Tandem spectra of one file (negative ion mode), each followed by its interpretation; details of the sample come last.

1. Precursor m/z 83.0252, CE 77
40.0069	11
41.0146	48
68.0019	10	C2N2O-•
83.0252	100	C3H3N2O- precursor
C3H3N2O-; most likely C3H4N2O as [M-H]-. No structure assigned. RT = 9.5 min.
Possible structures for C3H4N2O [M-H]- (probability): N-cyanoacetamide, CC(=O)NC#N, p=0.43 | none of these, p=0.57

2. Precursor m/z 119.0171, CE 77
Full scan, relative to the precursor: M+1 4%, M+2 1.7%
59.0139	3	C2H3O2-
59.9673	10
60.9752	16	CHOS-
76.9702	68	CHO2S-
94.9808	4
101.0069	8	C4H5OS-
117.0022	2
119.0172	100	C4H7O2S- precursor
Tentative composition C4H7O2S-. Likely class: Sulfonyls. RT = 9.5 min

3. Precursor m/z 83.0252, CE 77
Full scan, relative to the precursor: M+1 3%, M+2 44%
40.0067	8
41.0146	36
68.0020	7	C2N2O-•
83.0252	100	C3H3N2O- precursor
C3H3N2O-; most likely C3H4N2O as [M-H]-. No structure assigned. RT = 9.5 min.
Possible structures for C3H4N2O [M-H]- (probability): N-cyanoacetamide, CC(=O)NC#N, p=0.43 | none of these, p=0.57

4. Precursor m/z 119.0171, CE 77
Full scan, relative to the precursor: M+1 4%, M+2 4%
59.9674	9
60.9751	13	CHOS-
76.9702	62	CHO2S-
94.9803	3
101.0067	7	C4H5OS-
119.0172	100	C4H7O2S- precursor
Tentative composition C4H7O2S-. Likely class: Sulfonyls. RT = 9.6 min

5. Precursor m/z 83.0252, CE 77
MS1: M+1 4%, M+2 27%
40.0068	8
41.0146	37
47.0561	4
52.0155	4
68.0019	7	C2N2O-•
83.0253	100	C3H3N2O- precursor
C3H3N2O-; most likely C3H4N2O as [M-H]-. No structure assigned. RT = 9.6 min.
Possible structures for C3H4N2O [M-H]- (probability): N-cyanoacetamide, CC(=O)NC#N, p=0.43 | none of these, p=0.57

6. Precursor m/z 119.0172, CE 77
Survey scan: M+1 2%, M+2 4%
59.0140	2
59.9673	6
60.9752	14	CHOS-
76.9702	63	CHO2S-
77.0423	2
77.0640	2
94.9806	2
101.0067	8	C4H5OS-
117.0011	3
119.0172	100	C4H7O2S- precursor
Tentative composition C4H7O2S-. Likely class: Sulfonyls. RT = 9.6 min

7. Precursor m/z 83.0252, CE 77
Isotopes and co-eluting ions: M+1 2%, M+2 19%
40.0067	6
41.0146	31
68.0020	3	C2N2O-•
83.0253	100	C3H3N2O- precursor
C3H3N2O-; most likely C3H4N2O as [M-H]-. No structure assigned. RT = 9.7 min.
Possible structures for C3H4N2O [M-H]- (probability): N-cyanoacetamide, CC(=O)NC#N, p=0.43 | none of these, p=0.57

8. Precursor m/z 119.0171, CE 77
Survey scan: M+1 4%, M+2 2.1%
59.9673	8
60.9753	16	CHOS-
76.9702	76	CHO2S-
94.9802	4
98.1231	3
101.0064	6	C4H5OS-
119.0171	100	C4H7O2S- precursor
Tentative composition C4H7O2S-. Likely class: Sulfonyls. RT = 9.7 min

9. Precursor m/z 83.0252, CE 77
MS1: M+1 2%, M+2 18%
40.0067	6
41.0146	47
68.0017	8	C2N2O-•
83.0252	100	C3H3N2O- precursor
C3H3N2O-; most likely C3H4N2O as [M-H]-. No structure assigned. RT = 9.7 min.
Possible structures for C3H4N2O [M-H]- (probability): N-cyanoacetamide, CC(=O)NC#N, p=0.43 | none of these, p=0.57

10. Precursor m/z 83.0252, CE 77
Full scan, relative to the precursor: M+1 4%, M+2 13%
40.0067	7
41.0146	38
68.0016	6	C2N2O-•
83.0252	100	C3H3N2O- precursor
C3H3N2O-; most likely C3H4N2O as [M-H]-. No structure assigned. RT = 9.8 min.
Possible structures for C3H4N2O [M-H]- (probability): N-cyanoacetamide, CC(=O)NC#N, p=0.43 | none of these, p=0.57

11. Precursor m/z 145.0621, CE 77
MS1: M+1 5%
40.0546	12
41.9986	78
74.0248	26	C2H4NO2-
77.0287	20
84.0459	34	C4H6NO-
101.0725	21	C4H9N2O-
109.0413	44	C5H5N2O-
127.0516	100	C5H7N2O2-
128.0356	39	C5H6NO3-
145.0624	75	C5H9N2O3- precursor
C5H10N2O3, [M-H]-: Glutamine or an isomer (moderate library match). NC(=O)CCC(N)C(=O)O Ambiguous: Ala-gly (CC(N)C(=O)NCC(=O)O) fits too. Compound class: Carboxylic acids and derivatives. RT = 9.8 min

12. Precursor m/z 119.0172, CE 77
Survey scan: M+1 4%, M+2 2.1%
59.9675	12
60.0119	3
60.9753	14	CHOS-
76.9702	78	CHO2S-
94.9808	5
101.0066	10	C4H5OS-
115.9884	4
119.0172	100	C4H7O2S- precursor
Tentative composition C4H7O2S-. Likely class: Sulfonyls. RT = 9.8 min

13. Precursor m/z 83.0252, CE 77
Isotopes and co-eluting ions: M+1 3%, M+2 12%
40.0068	5
41.0146	39
61.0140	3
68.0016	7	C2N2O-•
83.0252	100	C3H3N2O- precursor
C3H3N2O-; most likely C3H4N2O as [M-H]-. No structure assigned. RT = 9.8 min.
Possible structures for C3H4N2O [M-H]- (probability): N-cyanoacetamide, CC(=O)NC#N, p=0.43 | none of these, p=0.57

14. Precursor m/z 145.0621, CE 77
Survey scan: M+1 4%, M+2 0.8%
41.9986	72	CNO-
58.0301	11	C2H4NO-
74.0249	18	C2H4NO2-
84.0456	21	C4H6NO-
101.0730	10	C4H9N2O-
109.0408	40	C5H5N2O-
127.0517	100	C5H7N2O2-
128.0355	31	C5H6NO3-
145.0624	68	C5H9N2O3- precursor
[M-H]- of Glutamine (C5H10N2O3); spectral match. NC(=O)CCC(N)C(=O)O Alternative with the same formula: Ala-gly (CC(N)C(=O)NCC(=O)O). Belongs to Organic acids and derivatives > Carboxylic acids and derivatives. RT = 9.8 min

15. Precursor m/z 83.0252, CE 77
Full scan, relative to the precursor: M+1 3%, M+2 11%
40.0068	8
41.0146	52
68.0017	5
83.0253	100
C3H3N2O-; most likely C3H4N2O as [M-H]-. No structure assigned. RT = 9.9 min.
Possible structures for C3H4N2O [M-H]- (probability): N-cyanoacetamide, CC(=O)NC#N, p=0.43 | none of these, p=0.57

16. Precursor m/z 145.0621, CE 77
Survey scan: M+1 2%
41.9986	61	CNO-
49.0704	10
58.0300	11	C2H4NO-
74.0247	16	C2H4NO2-
84.0457	24	C4H6NO-
109.0412	36	C5H5N2O-
127.0515	100	C5H7N2O2-
128.0357	31	C5H6NO3-
145.0630	59	C5H9N2O3- precursor
Composition C5H9N2O3-; not identified further. Likely class: Carboxylic acids and derivatives. RT = 10.0 min

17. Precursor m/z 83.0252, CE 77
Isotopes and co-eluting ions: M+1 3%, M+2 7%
40.0068	5
41.0146	45
68.0020	6	C2N2O-•
83.0253	100	C3H3N2O- precursor
C3H3N2O-; most likely C3H4N2O as [M-H]-. No structure assigned. RT = 10.0 min.
Possible structures for C3H4N2O [M-H]- (probability): N-cyanoacetamide, CC(=O)NC#N, p=0.43 | none of these, p=0.57

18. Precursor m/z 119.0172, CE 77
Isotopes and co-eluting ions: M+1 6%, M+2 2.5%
59.9674	7
60.9752	11	CHOS-
76.9702	59	CHO2S-
94.9807	4
101.0066	8	C4H5OS-
119.0171	100	C4H7O2S- precursor
Tentative composition C4H7O2S-. Likely class: Sulfonyls. RT = 10.0 min

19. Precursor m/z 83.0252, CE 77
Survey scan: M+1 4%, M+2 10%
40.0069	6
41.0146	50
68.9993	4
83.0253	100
Composition C3H3N2O-; not identified further. RT = 10.0 min.
Possible structures for C3H4N2O [M-H]- (probability): 1,3-Dihydroimidazol-2-one, O=c1[nH]cc[nH]1, p=0.28 | Cyanoacetamide, N#CCC(N)=O, p=0.05 | 4H-1,3-oxazol-5-imine, N=C1CN=CO1, p=0.04 | none of these, p=0.63

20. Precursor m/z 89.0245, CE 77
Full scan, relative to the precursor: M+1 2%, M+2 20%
41.0034	13	C2HO-
43.0191	41	C2H3O-
71.9439	9
77.0924	10
89.0245	100	C3H5O3- precursor
Composition C3H5O3-; not identified further. RT = 10.0 min

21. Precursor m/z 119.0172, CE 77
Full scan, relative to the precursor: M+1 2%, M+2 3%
59.9674	8
60.9752	9	CHOS-
65.0340	3
69.9522	3
76.9702	59	CHO2S-
94.9806	4
101.0071	4	C4H5OS-
116.9512	3
119.0172	100	C4H7O2S- precursor
Tentative composition C4H7O2S-. Likely class: Sulfonyls. RT = 10.1 min

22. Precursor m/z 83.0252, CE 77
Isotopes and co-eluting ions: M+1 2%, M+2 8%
40.0068	7
41.0146	32
41.9987	4	CNO-
68.0017	4	C2N2O-•
77.8776	3
83.0252	100	C3H3N2O- precursor
C3H3N2O-; most likely C3H4N2O as [M-H]-. No structure assigned. RT = 10.1 min.
Possible structures for C3H4N2O [M-H]- (probability): N-cyanoacetamide, CC(=O)NC#N, p=0.43 | none of these, p=0.57

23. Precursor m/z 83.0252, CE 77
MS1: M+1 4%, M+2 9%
40.0070	7
40.0195	6	C2H2N-
41.0146	49
56.0535	4
68.0019	7	C2N2O-•
83.0254	100	C3H3N2O- precursor
C3H3N2O-; most likely C3H4N2O as [M-H]-. No structure assigned. RT = 10.2 min.
Possible structures for C3H4N2O [M-H]- (probability): N-cyanoacetamide, CC(=O)NC#N, p=0.43 | none of these, p=0.57

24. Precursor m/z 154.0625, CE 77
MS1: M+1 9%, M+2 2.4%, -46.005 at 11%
47.9996	30
59.9977	14
93.0462	48	C5H5N2-
110.0729	18	C5H8N3-
137.0360	29	C6H5N2O2-
154.0621	100	C6H8N3O2- precursor
Composition C6H8N3O2-; not identified further. Likely class: Carboxylic acids and derivatives. RT = 10.2 min

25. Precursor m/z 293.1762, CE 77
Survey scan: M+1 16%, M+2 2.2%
150.1119	10
220.1468	50	C14H20O2-•
221.0339	9
221.1546	100	C14H21O2-
236.1059	62	C13H16O4-•
274.8815	13
The ion is best explained as C17H25O4-. RT = 10.2 min

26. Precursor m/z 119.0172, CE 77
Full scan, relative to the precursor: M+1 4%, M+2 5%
59.9676	7
60.9754	11	CHOS-
76.9702	58	CHO2S-
77.9904	4
101.0068	6	C4H5OS-
119.0172	100	C4H7O2S- precursor
Tentative composition C4H7O2S-. Likely class: Sulfonyls. RT = 10.2 min

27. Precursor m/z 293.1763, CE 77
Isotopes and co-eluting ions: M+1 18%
220.1463	47	C14H20O2-•
221.1548	100	C14H21O2-
236.1057	69	C13H16O4-•
274.8802	21
C17H25O4-; most likely C17H26O4 as [M-H]-. No structure assigned. RT = 10.3 min.
Possible structures for C17H26O4 [M-H]- (probability): CC(C)(C)C1=CC(O)(CCC(=O)O)C=C(C(C)(C)C)C1=O, p=0.36 | CCOC(=O)C1=CC(O)(C(C)(C)C)C(=O)C(C(C)(C)C)=C1, p=0.04 | (3,5-ditert-butyl-4-hydroxyphenyl) 3-hydroxypropanoate, CC(C)(C)c1cc(OC(=O)CCO)cc(C(C)(C)C)c1O, p=0.04 | none of these, p=0.56

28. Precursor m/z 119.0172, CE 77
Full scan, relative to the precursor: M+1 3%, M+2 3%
60.9753	26	CHOS-
68.9794	5
76.9702	71	CHO2S-
101.0072	6	C4H5OS-
114.9856	5
119.0173	100	C4H7O2S- precursor
Tentative composition C4H7O2S-. Likely class: Sulfonyls. RT = 10.3 min

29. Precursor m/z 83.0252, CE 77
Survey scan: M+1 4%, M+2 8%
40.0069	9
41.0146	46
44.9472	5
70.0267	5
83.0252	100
Composition C3H3N2O-; not identified further. RT = 10.3 min.
Possible structures for C3H4N2O [M-H]- (probability): 1,3-Dihydroimidazol-2-one, O=c1[nH]cc[nH]1, p=0.28 | Cyanoacetamide, N#CCC(N)=O, p=0.05 | none of these, p=0.67

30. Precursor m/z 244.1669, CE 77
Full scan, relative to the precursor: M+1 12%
59.0317	34
61.9888	41
200.1764	69	C10H22N3O-
244.1682	100	C11H22N3O3- precursor
Composition C11H22N3O3-; not identified further. Likely class: Carboxylic acids and derivatives. RT = 10.3 min

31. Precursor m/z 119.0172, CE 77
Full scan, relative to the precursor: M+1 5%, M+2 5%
59.9674	13
60.9753	19	CHOS-
76.9703	68	CHO2S-
79.0647	6
101.0065	12	C4H5OS-
119.0172	100	C4H7O2S- precursor
Tentative composition C4H7O2S-. Likely class: Sulfonyls. RT = 10.4 min

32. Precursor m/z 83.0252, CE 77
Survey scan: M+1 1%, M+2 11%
40.0068	10
41.0146	39
41.9985	5	CNO-
68.0019	7	C2N2O-•
74.8846	5
83.0253	100	C3H3N2O- precursor
C3H3N2O-; most likely C3H4N2O as [M-H]-. No structure assigned. RT = 10.4 min.
Possible structures for C3H4N2O [M-H]- (probability): N-cyanoacetamide, CC(=O)NC#N, p=0.43 | none of these, p=0.57

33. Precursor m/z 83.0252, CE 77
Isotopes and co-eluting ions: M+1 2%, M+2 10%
40.0068	7
41.0146	38
51.0384	5
68.0018	9	C2N2O-•
83.0252	100	C3H3N2O- precursor
C3H3N2O-; most likely C3H4N2O as [M-H]-. No structure assigned. RT = 10.4 min.
Possible structures for C3H4N2O [M-H]- (probability): N-cyanoacetamide, CC(=O)NC#N, p=0.43 | none of these, p=0.57

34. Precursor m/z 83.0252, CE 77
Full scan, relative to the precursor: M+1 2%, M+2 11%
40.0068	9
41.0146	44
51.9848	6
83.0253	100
Composition C3H3N2O-; not identified further. RT = 10.5 min

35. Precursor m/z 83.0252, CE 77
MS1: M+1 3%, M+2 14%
40.0068	9
41.0146	46
41.9988	9	CNO-
60.0229	6
83.0253	100	C3H3N2O- precursor
C3H3N2O-; most likely C3H4N2O as [M-H]-. No structure assigned. RT = 10.6 min.
Possible structures for C3H4N2O [M-H]- (probability): N-cyanoacetamide, CC(=O)NC#N, p=0.30 | none of these, p=0.70

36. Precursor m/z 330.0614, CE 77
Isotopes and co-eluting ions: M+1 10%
60.0418	11
78.9591	100	O3P-
96.9698	19	H2O4P-
99.0262	10
134.0476	26	C5H4N5-
195.0081	17
[M-H]- of C10H14N5O6P: Deoxyadenosine monophosphate, Nc1ncnc2c1ncn2C1CC(O)C(COP(=O)(O)O)O1, or an isomer much like it. Likely class: Purine nucleotides. RT = 10.8 min

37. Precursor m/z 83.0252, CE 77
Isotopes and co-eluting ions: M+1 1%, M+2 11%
40.0068	12
41.0146	37
41.9987	11	CNO-
83.0253	100	C3H3N2O- precursor
C3H3N2O-; most likely C3H4N2O as [M-H]-. No structure assigned. RT = 10.8 min.
Possible structures for C3H4N2O [M-H]- (probability): N-cyanoacetamide, CC(=O)NC#N, p=0.31 | none of these, p=0.69

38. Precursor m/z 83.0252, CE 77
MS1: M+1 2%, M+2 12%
40.0068	6
41.0146	37
68.0017	7	C2N2O-•
83.0253	100	C3H3N2O- precursor
C3H3N2O-; most likely C3H4N2O as [M-H]-. No structure assigned. RT = 10.9 min.
Possible structures for C3H4N2O [M-H]- (probability): N-cyanoacetamide, CC(=O)NC#N, p=0.43 | none of these, p=0.57

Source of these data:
Sample origin: Escherichia coli
MS platform: Thermo Orbitrap Exploris 240
Time: 4 h
Dose: 4x MIC
Strain: clinical isolate
Material: bacterial cell pellet
Data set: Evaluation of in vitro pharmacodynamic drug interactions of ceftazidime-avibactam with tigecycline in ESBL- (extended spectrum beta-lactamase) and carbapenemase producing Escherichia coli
